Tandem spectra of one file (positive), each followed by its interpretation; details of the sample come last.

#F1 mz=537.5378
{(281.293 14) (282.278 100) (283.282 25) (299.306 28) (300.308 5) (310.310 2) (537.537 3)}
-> Likely formula C34H68N2O2 ([M+H]+, ion C34H69N2O2+). Likely class: Fatty Acyls. It comes off at 12.0 min.
Chance of each structure for C34H68N2O2 [M+H]+: N-[2-(hexadecanoylamino)ethyl]hexadecanamide, CCCCCCCCCCCCCCCC(=O)NCCNC(=O)CCCCCCCCCCCCCCC: 56%; none of these: 44%
Assigned peaks: 281.293: C18H37N2+; 282.278: C18H36NO+; 299.306: C18H39N2O+; 537.537: precursor

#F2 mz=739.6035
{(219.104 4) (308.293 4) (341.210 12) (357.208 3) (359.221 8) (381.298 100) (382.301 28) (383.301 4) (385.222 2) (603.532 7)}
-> Ion formula C42H84NaO8+; adduct and structure open. It comes off at 9.1 min.

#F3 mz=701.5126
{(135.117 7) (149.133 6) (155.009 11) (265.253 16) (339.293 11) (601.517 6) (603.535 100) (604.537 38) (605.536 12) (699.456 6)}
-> Likely formula C39H73O8P ([M+H]+, ion C39H74O8P+). Likely class: Glycerophospholipids. It comes off at 9.9 min.
Assigned peaks: 149.133: C11H17+; 155.009: C3H8O5P+; 265.253: C18H33O+; 601.517: C39H69O4+ loss of H5O4P; 603.535: C39H71O4+ loss of H3PO4

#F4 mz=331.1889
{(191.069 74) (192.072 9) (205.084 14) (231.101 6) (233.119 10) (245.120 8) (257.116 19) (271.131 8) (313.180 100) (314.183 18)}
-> Likely formula C20H26O4 ([M+H]+, ion C20H27O4+). It comes off at 8.0 min.
Chance of each structure for C20H26O4 [M+H]+: Cannabidivarinic acid, C=C(C)C1CCC(C)=CC1c1c(O)cc(CCC)c(C(=O)O)c1O: 16%; CCCc1cc2c(c(O)c1C(=O)O)C1C=C(C)CCC1C(C)(C)O2: 5%; Cannabichromevarinic acid, CCCc1cc2c(c(O)c1C(=O)O)C=CC(C)(CCC=C(C)C)O2: 4%; CCCc1cc(O)c2c(c1C(=O)O)OC(C)(C)C1CC=C(C)CC21: 4%; none of these: 71%
Assigned peaks: 191.069: C11H11O3+ loss of C9H16O; 205.084: C12H13O3+ loss of C8H14O; 231.101: C14H15O3+ loss of C6H12O; 257.116: C16H17O3+ loss of C4H10O; 271.131: C17H19O3+ loss of C3H8O; 313.180: C20H25O3+ loss of H2O

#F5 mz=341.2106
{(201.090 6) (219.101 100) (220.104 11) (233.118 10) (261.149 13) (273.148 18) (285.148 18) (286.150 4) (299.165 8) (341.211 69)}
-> Ion formula C22H29O3+; adduct and structure open. Likely class: Benzene and substituted derivatives. It comes off at 8.7 min.
Assigned peaks: 201.090: C13H13O2+ loss of C9H16O; 219.101: C13H15O3+ loss of C9H14; 261.149: C16H21O3+ loss of C6H8; 273.148: C17H21O3+ loss of C5H8; 285.148: C18H21O3+ loss of C4H8; 299.165: C19H23O3+ loss of C3H6; 341.211: precursor

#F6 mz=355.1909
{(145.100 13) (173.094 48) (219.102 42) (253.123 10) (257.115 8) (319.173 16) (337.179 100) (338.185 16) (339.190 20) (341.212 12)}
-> Ion formula C22H27O4+; adduct and structure open. It comes off at 8.5 min.
Assigned peaks: 145.100: C11H13+; 173.094: C12H13O+ loss of C10H14O3; 219.102: C13H15O3+ loss of C9H12O; 257.115: C16H17O3+ loss of C6H10O; 337.179: C22H25O3+ loss of H2O

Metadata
Source given for the study: food metagenome
Instrument: maXis
Extract: ethanol
Method: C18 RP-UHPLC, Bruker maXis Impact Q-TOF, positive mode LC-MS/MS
Material: food and beverage
Project: Global Foodomics dataset 3500
Tags: food
MassIVE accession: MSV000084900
